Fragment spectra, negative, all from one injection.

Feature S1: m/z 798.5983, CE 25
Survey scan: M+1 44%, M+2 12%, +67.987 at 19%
281.2466,54.25 "C18H33O2-"
309.2777,44.97 "C20H37O2-"
337.3089,100.00 "C22H41O2-"
478.2900,5.62 "C23H45NO7P-"
798.5977,36.69 "C45H85NO8P- precursor"
Call: Lipid: PE 40:2 (C45H86NO8P, [M-H]-). It comes off at 759 s.

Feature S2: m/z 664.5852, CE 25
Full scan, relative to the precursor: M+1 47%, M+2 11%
237.2201,5.26 "C16H29O-"
263.2363,5.04 "C18H31O-"
336.3250,4.47 "C22H42NO-"
362.3405,17.93 "C24H44NO-"
588.5703,6.55
618.5795,100.00 "C40H76NO3- (loss of CH2O2)"
Call: The ion is C41H78NO5-. Class: Sphingolipids. Estimated probability 1.00. It comes off at 760 s.

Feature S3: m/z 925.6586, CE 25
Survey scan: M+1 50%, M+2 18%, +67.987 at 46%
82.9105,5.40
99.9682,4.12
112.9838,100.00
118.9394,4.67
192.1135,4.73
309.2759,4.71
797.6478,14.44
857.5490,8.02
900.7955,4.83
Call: Unknown. It comes off at 761 s.

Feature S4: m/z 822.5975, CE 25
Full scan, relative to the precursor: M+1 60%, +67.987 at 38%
259.2415,6.48 "C19H31-"
303.2310,100.00 "C20H31O2-"
339.3243,36.55 "C22H43O2-"
536.3718,8.98
822.5994,23.35 "C47H85NO8P- precursor"
Call: phosphatidylethanolamine; PE 20:4_22:0; C47H86NO8P; [M-H]-. It comes off at 765 s.

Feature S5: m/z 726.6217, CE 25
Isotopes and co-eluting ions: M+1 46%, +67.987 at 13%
78.9173,6.41
80.9150,48.78
279.2307,63.43 "C18H31O2-"
365.3403,7.59 "C24H45O2-"
381.3366,12.87 "C27H43N-•"
424.3771,4.14 "C26H50NO3-"
436.3782,5.74
594.3826,5.91
680.6161,100.00 "C42H82NO5- (loss of CH2O2)"
Call: The ion is C43H84NO7-. Class: Sphingolipids. Estimated probability 0.99. It comes off at 769 s.

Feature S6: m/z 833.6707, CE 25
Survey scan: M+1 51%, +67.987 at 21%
168.0410,11.77 "C4H11NO4P-"
773.6497,100.00 "C44H90N2O6P- (loss of C2H4O2)"
Call: Lipid SM 40:0;O2 (C45H93N2O6P, [M+HCOO]-); chains and positions are not fixed. Estimated probability 0.98. It comes off at 770 s.

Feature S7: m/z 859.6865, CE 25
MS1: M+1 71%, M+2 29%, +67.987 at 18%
168.0411,12.79 "C4H11NO4P-"
799.6652,100.00 "C46H92N2O6P- (loss of C2H4O2)"
Call: Lipid: SM 42:1;O2 (C47H95N2O6P, [M+HCOO]-). It comes off at 770 s.

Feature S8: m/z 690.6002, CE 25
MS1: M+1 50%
237.2206,4.03 "C16H29O-"
388.3552,12.41 "C26H46NO-"
390.3708,11.88 "C26H48NO-"
614.5852,7.91 "C41H76NO2- (loss of C2H4O3)"
644.5948,100.00 "C42H78NO3- (loss of CH2O2)"
644.7191,4.01
Call: The ion is C43H80NO5-. Estimated probability 1.00. It comes off at 771 s.

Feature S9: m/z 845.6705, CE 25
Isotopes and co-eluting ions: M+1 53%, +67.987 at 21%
168.0412,10.02 "C4H11NO4P-"
785.6495,100.00 "C45H90N2O6P- (loss of C2H4O2)"
Call: Ion C47H94N2O8P-, likely [M+HCOO]- of C46H93N2O6P; structure open. Class: Sphingolipids. Estimated probability 0.91. It comes off at 783 s.

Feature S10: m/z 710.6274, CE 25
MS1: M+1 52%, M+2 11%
267.2308,15.33 "C17H31O2-"
365.3405,13.66 "C24H45O2-"
408.3821,21.55 "C26H50NO2-"
420.3821,18.80 "C27H50NO2-"
664.6213,100.00 "C42H82NO4- (loss of CH2O2)"
Call: The ion is C43H84NO6-. Estimated probability 1.00. It comes off at 789 s.

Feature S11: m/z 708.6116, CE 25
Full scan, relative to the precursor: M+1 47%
112.9840,4.66
202.7923,4.59
267.2318,10.97 "C17H31O2-"
454.0432,4.33
614.5836,5.42 "C41H76NO2- (loss of C2H6O4)"
662.6059,100.00 "C42H80NO4- (loss of CH2O2)"
Call: The ion is C43H82NO6-. Class: Sphingolipids. Estimated probability 0.99. It comes off at 798 s.

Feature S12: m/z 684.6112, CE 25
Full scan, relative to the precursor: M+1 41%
267.2312,10.36 "C17H31O2-"
339.3246,12.81 "C22H43O2-"
382.3663,18.66 "C24H48NO2-"
394.3665,15.10 "C25H48NO2-"
638.6058,100.00 "C40H80NO4- (loss of CH2O2)"
Call: The ion is C41H82NO6-. Class: Sphingolipids. Estimated probability 1.00. It comes off at 798 s.

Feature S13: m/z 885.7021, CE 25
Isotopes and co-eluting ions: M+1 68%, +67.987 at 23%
168.0412,11.99 "C4H11NO4P-"
825.6812,100.00 "C48H94N2O6P- (loss of C2H4O2)"
Call: SM 44:2;O2, C49H97N2O6P, [M+HCOO]-; sphingomyelin by its class-specific fragments. It comes off at 805 s.

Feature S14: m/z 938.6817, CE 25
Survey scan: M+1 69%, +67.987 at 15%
110.9326,4.30
303.2310,100.00 "C20H31O2-"
367.3547,40.62 "C24H47O2-"
592.4301,9.53 "C31H63NO7P-"
796.6464,4.27
878.6618,46.92
Call: phosphatidylcholine; PC 20:4_24:0; C52H96NO8P; [M+HCOO]-. It comes off at 808 s.

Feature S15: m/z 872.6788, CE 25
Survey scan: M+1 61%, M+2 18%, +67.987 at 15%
89.0224,19.74
101.0226,26.20
113.0224,8.71
119.0331,9.39 "C4H7O4-"
179.0546,7.10 "C6H11O6-"
367.3556,7.53 "C24H47O2-"
383.3525,4.38
408.3817,4.29 "C26H50NO2-"
503.3491,5.03
646.6111,45.58 "C42H80NO3-"
664.6185,8.70 "C42H82NO4-"
785.6091,5.10 "C45H85O10- (loss of C4H9NO)"
826.6729,100.00 "C48H92NO9- (loss of CH2O2)"
Call: The ion is C49H94NO11-. Estimated probability 0.98. It comes off at 816 s.

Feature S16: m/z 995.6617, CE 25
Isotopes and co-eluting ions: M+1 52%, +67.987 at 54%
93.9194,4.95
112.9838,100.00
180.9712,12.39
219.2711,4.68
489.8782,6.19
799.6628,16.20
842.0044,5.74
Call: Unassigned. It comes off at 821 s.

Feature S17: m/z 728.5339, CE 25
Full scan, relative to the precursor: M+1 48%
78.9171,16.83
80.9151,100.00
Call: No annotation. It comes off at 825 s.

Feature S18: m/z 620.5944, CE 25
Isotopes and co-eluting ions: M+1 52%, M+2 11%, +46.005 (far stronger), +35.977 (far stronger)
237.2205,16.25 "C16H29O-"
263.2362,14.44 "C18H31O-"
266.2471,2.68 "C17H32NO-"
321.3140,12.49 "C22H41O-"
338.3407,13.95 "C22H44NO-"
339.3244,9.87 "C22H43O2-"
364.3560,55.86 "C24H46NO-"
380.3509,9.71 "C24H46NO2-"
572.5743,6.03
588.5696,8.39 "C39H74NO2- (loss of CH4O)"
590.5850,14.86 "C39H76NO2- (loss of CH2O)"
620.5949,100.00 "C40H78NO3- precursor"
Call: Tentative: Cer 40:1;O2 (C40H79NO3, [M-H]-). Sum composition; the individual chains are not resolved. Compound class: ceramide. It comes off at 827 s.

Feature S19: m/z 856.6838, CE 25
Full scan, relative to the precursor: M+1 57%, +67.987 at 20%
85.0277,4.01
89.0227,28.96
101.0227,31.13 "C4H5O3-"
113.0226,16.13 "C5H5O3-"
119.0332,20.54 "C4H7O4-"
143.0330,5.38 "C6H7O4-"
161.0438,4.76 "C6H9O5-"
179.0542,7.84 "C6H11O6-"
367.3561,6.66 "C24H47O2-"
392.3882,6.82
648.6267,96.88 "C42H82NO3-"
810.6784,100.00 "C48H92NO8- (loss of CH2O2)"
Call: The ion is C49H94NO10-. Estimated probability 0.99. It comes off at 830 s.

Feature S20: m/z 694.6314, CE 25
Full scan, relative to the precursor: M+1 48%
390.3713,14.23 "C26H48NO-"
616.5989,4.78 "C41H78NO2- (loss of C2H6O3)"
648.6265,100.00 "C42H82NO3- (loss of CH2O2)"
Call: The ion is C43H84NO5-. Class: Sphingolipids. Estimated probability 1.00. It comes off at 846 s.

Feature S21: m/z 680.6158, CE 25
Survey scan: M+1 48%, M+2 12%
237.2197,4.79 "C16H29O-"
263.2357,4.92 "C18H31O-"
352.3553,4.99 "C23H46NO-"
378.3715,15.54 "C25H48NO-"
604.5991,6.38 "C40H78NO2- (loss of C2H4O3)"
634.6108,100.00 "C41H80NO3- (loss of CH2O2)"
Call: The ion is C42H82NO5-. Class: Sphingolipids. Estimated probability 1.00. It comes off at 860 s.

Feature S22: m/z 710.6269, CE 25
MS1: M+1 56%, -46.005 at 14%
75.0071,5.77
408.3848,4.65
664.6216,100.00 "C42H82NO4- (loss of CH2O2)"
Call: The ion is C43H84NO6-. Estimated probability 0.99. It comes off at 862 s.

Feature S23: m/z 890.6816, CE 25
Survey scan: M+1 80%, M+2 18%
125.8328,7.60
222.9724,8.13
255.2311,100.00 "C16H31O2-"
367.3547,54.74 "C24H47O2-"
480.3171,9.88
722.0057,8.85
830.6585,58.84 "C47H93NO8P- (loss of C2H4O2)"
Call: Lipid: PC 16:0_24:0 (C48H96NO8P, [M+HCOO]-). It comes off at 863 s.

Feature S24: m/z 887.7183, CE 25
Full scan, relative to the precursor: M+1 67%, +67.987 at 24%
91.9659,4.10
126.9033,14.49
168.0409,13.06 "C4H11NO4P-"
827.6964,100.00 "C48H96N2O6P- (loss of C2H4O2)"
Call: Lipid: SM 44:1;O2 (C49H99N2O6P, [M+HCOO]-). It comes off at 868 s.

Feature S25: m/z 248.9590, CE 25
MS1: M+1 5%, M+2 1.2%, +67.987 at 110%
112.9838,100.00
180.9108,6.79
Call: Unknown. It comes off at 877 s.

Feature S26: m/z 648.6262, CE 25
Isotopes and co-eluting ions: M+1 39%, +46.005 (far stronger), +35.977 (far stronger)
237.2206,17.20 "C16H29O-"
263.2362,15.34 "C18H31O-"
266.2470,2.85 "C17H32NO-"
349.3452,12.81 "C24H45O-"
366.3715,13.99 "C24H48NO-"
367.3556,10.27 "C24H47O2-"
392.3874,58.54 "C26H50NO-"
408.3820,9.87 "C26H50NO2-"
600.6059,5.65 "C41H78NO- (loss of CH4O2)"
616.6006,8.19 "C41H78NO2- (loss of CH4O)"
618.6161,14.72 "C41H80NO2- (loss of CH2O)"
648.6260,100.00 "C42H82NO3- precursor"
Call: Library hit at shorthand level: Cer 42:1;O2 | C42H83NO3 | [M-H]-. It comes off at 886 s.

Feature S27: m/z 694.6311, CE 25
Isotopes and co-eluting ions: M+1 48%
237.2200,4.15 "C16H29O-"
263.2371,5.76
366.3721,6.20 "C24H48NO-"
392.3876,15.97 "C26H50NO-"
618.6172,5.69
648.6265,100.00 "C42H82NO3- (loss of CH2O2)"
Call: The ion is C43H84NO5-. Estimated probability 1.00. It comes off at 889 s.

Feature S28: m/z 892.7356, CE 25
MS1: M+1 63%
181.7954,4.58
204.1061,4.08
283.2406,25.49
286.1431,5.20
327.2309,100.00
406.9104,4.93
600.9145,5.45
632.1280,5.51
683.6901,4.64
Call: Unknown. It comes off at 908 s.

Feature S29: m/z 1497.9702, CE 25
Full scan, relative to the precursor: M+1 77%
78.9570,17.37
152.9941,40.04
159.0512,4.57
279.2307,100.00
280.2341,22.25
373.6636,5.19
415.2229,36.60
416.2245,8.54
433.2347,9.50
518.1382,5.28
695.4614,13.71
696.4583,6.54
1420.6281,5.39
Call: Unknown. It comes off at 919 s.

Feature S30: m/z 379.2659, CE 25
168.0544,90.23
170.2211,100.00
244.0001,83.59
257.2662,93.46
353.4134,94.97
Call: Unknown. It comes off at 925 s.

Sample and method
Mass spectrometer: Thermo Q Exactive Plus Orbitrap
Method: negative mode, reversed phase C18
Run type: pooled QC
Sample: chromatography: Reversed phase; ACQUITY UPLC CSH C18 (100 x 2.1mm,1.7um); material: Liver
Study: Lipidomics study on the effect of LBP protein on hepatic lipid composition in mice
